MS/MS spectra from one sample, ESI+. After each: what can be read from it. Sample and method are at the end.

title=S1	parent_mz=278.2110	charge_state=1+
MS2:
picco 58.0684 int. 55.1
picco 81.0712 int. 1.0
picco 91.0555 int. 3.0
picco 115.0545 int. 1.2
picco 121.0652 int. 35.2 (C8H9O+)
picco 132.0574 int. 2.1
picco 135.0802 int. 2.1 (C9H11O+)
picco 144.0568 int. 1.2
picco 145.0645 int. 1.0
picco 147.0806 int. 20.2 (C10H11O+)
picco 158.0725 int. 2.3
picco 159.0806 int. 6.4
picco 173.0954 int. 9.4
picco 177.1134 int. 1.0
picco 178.1217 int. 1.2
picco 215.1421 int. 24.3 (C15H19O+)
picco 260.2011 int. 79.3 (C17H26NO+)
picco 278.2112 int. 100.0 (C17H28NO2+ precursor)
Call: [M+H]+, C17H27NO2, COc1ccc(C(CN(C)C)C2(O)CCCCC2)cc1, Venlafaxine [level 2]. Compound class: Benzenoids / Phenol ethers. Retention time: 0.5 min.

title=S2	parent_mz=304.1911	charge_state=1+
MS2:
picco 77.0389 int. 7.7 (C6H5+)
picco 79.0573 int. 3.3
picco 88.1091 int. 3.4
picco 95.0496 int. 6.9 (C6H7O+)
picco 107.0494 int. 31.3 (C7H7O+)
picco 113.0588 int. 26.7 (C6H9O2+)
picco 135.0799 int. 100.0 (C9H11O+)
picco 159.0727 int. 4.2
picco 178.0724 int. 3.9
picco 193.1218 int. 38.5 (C12H17O2+)
picco 199.1696 int. 12.4 (C12H23O2+)
picco 262.1603 int. 3.6
picco 269.2026 int. 6.0
picco 286.2176 int. 5.0
picco 287.1612 int. 50.1
picco 287.2219 int. 3.7
picco 287.2764 int. 6.2
picco 304.1895 int. 74.0 (C18H26NO3+ precursor)
Call: Ion C18H26NO3+, likely [M+NH4]+ of C18H22O3; structure open. Class: Benzene and substituted derivatives. Retention time: 1.2 min.
Structure candidates for C18H22O3 [M+NH4]+, most likely first: 4-[2-[4-(2-hydroxypropoxy)phenyl]propan-2-yl]phenol, CC(O)COc1ccc(C(C)(C)c2ccc(O)cc2)cc1, p=0.46 | 4-[2-[4-(3-hydroxypropoxy)phenyl]propan-2-yl]phenol, CC(C)(c1ccc(O)cc1)c1ccc(OCCCO)cc1, p=0.03 | none of these, p=0.51

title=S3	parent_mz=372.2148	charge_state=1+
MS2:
picco 88.1157 int. 2.0
picco 105.0732 int. 1.8
picco 117.0716 int. 2.1
picco 119.0894 int. 3.1
picco 129.0693 int. 2.6
picco 131.0841 int. 3.4
picco 133.0641 int. 24.1 (C9H9O+)
picco 144.0924 int. 8.0
picco 157.1015 int. 3.4
picco 158.1027 int. 3.7
picco 159.1169 int. 100.0 (C12H15+)
picco 205.1221 int. 23.9 (C13H17O2+)
picco 283.2626 int. 5.5
picco 309.1853 int. 6.7 (C21H25O2+)
picco 355.1084 int. 10.0
picco 355.1891 int. 18.2 (C22H27O4+)
picco 355.2955 int. 3.7
picco 372.2166 int. 15.3 (C22H30NO4+ precursor)
Call: Ion C22H30NO4+, likely [M+NH4]+ of C22H26O4; structure open. Retention time: 1.5 min.

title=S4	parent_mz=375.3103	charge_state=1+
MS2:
picco 57.0715 int. 2.7
picco 59.0646 int. 4.0
picco 69.0726 int. 1.6
picco 71.0489 int. 3.2
picco 83.0510 int. 2.1
picco 88.1107 int. 1.3
picco 101.0593 int. 6.1 (C5H9O2+)
picco 119.0710 int. 4.9 (C5H11O3+)
picco 129.0649 int. 2.1
picco 239.2379 int. 2.2
picco 315.2258 int. 22.3
picco 340.2980 int. 1.7
picco 357.3013 int. 100.0 (C21H41O4+)
picco 375.3097 int. 44.0 (C21H43O5+ precursor)
Call: Ion C21H43O5+, likely [M+H]+ of C21H42O5; structure open. Retention time: 2.5 min.
Structure candidates for C21H42O5 [M+H]+, most likely first: [3-hydroxy-2,2-bis(hydroxymethyl)propyl] hexadecanoate, CCCCCCCCCCCCCCCC(=O)OCC(CO)(CO)CO, p=0.20 | none of these, p=0.80

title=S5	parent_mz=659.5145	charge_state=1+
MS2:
picco 124.9976 int. 1.3
picco 184.0728 int. 35.7 (C5H15NO4P+)
picco 269.1681 int. 0.6
picco 269.2030 int. 1.9
picco 312.0499 int. 0.6
picco 413.2459 int. 1.6
picco 571.4034 int. 0.6
picco 574.3712 int. 0.7
picco 599.2793 int. 0.7
picco 599.4267 int. 7.3
picco 601.4388 int. 1.0
picco 601.4699 int. 0.8
picco 641.4898 int. 1.2
picco 659.5104 int. 100.0 (C36H72N2O6P+ precursor)
Call: SM 31:2;O2, C36H71N2O6P, [M+H]+; sphingomyelin by its class-specific fragments. Retention time: 4.1 min.

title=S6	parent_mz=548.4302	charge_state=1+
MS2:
picco 111.1190 int. 1.1
picco 119.0853 int. 1.1
picco 147.0832 int. 1.3
picco 149.0958 int. 2.8
picco 153.0909 int. 1.6
picco 165.0916 int. 14.0 (C10H13O2+)
picco 265.1065 int. 29.8 (C14H17O5+)
picco 317.1099 int. 1.6
picco 431.3877 int. 17.7 (C29H51O2+)
picco 489.2463 int. 1.5
picco 513.3917 int. 4.6 (C33H53O4+)
picco 529.7426 int. 1.9
picco 531.2766 int. 2.0
picco 531.4034 int. 100.0 (C33H55O5+)
picco 548.4294 int. 40.6 (C33H58NO5+ precursor)
Call: vitamin e succinate, Cc1c(C)c2c(c(C)c1OC(=O)CCC(=O)O)CCC(C)(CCCC(C)CCCC(C)CCCC(C)C)O2 or a close isomer (C33H54O5, [M+NH4]+). Class: Prenol lipids. Retention time: 4.6 min.
Structure candidates for C33H54O5 [M+NH4]+, most likely first: vitamin e succinate, Cc1c(C)c2c(c(C)c1OC(=O)CCC(=O)O)CCC(C)(CCCC(C)CCCC(C)CCCC(C)C)O2, p=0.91 | none of these, p=0.09

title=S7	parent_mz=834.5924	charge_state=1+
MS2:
picco 184.0732 int. 3.5
picco 236.2387 int. 9.5 (C16H30N+)
picco 264.2702 int. 6.7 (C18H34N+)
picco 462.4737 int. 1.7
picco 474.4672 int. 8.2 (C32H60NO+)
picco 492.4789 int. 48.8 (C32H62NO2+)
picco 510.4904 int. 14.0 (C32H64NO3+)
picco 672.5329 int. 1.6
picco 701.5504 int. 2.1
picco 705.3911 int. 2.2
picco 723.5405 int. 5.0 (C42H75O9+)
picco 771.5167 int. 1.9
picco 773.5392 int. 1.7
picco 776.5278 int. 1.5
picco 776.5727 int. 3.8
picco 776.6005 int. 2.0
picco 816.5858 int. 55.5 (C44H82NO12+)
picco 834.5932 int. 100.0 (C44H84NO13+ precursor)
Call: Ion formula C44H84NO13+; adduct and structure open. Class: Sphingolipids. Retention time: 5.2 min.

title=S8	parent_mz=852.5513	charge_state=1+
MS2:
picco 184.0731 int. 11.4 (C5H15NO4P+)
picco 444.3811 int. 1.0
picco 445.3710 int. 0.6
picco 462.3887 int. 1.4
picco 540.4733 int. 0.6
picco 575.5054 int. 6.3 (C37H67O4+)
picco 667.4707 int. 0.6
picco 707.4590 int. 0.6
picco 723.5292 int. 1.7
picco 724.5446 int. 1.0 (C45H75NO4P+)
picco 792.4899 int. 0.6
picco 794.5478 int. 0.7
picco 821.5157 int. 0.9 (C49H74O8P+)
picco 834.5983 int. 21.4
picco 835.5219 int. 1.5
picco 852.5551 int. 100.0 (C50H79NO8P+ precursor)
Call: PC 42:11, C50H78NO8P, [M+H]+; phosphatidylcholine by its class-specific fragments. Sum composition; the individual chains are not resolved. Retention time: 5.2 min.

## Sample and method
Sample origin: Homo sapiens
Run details: method: reversed-phase LC-MS, positive mode, QTOF; clinical group: healthy control; material: plasma; treatment: peak exercise
Study: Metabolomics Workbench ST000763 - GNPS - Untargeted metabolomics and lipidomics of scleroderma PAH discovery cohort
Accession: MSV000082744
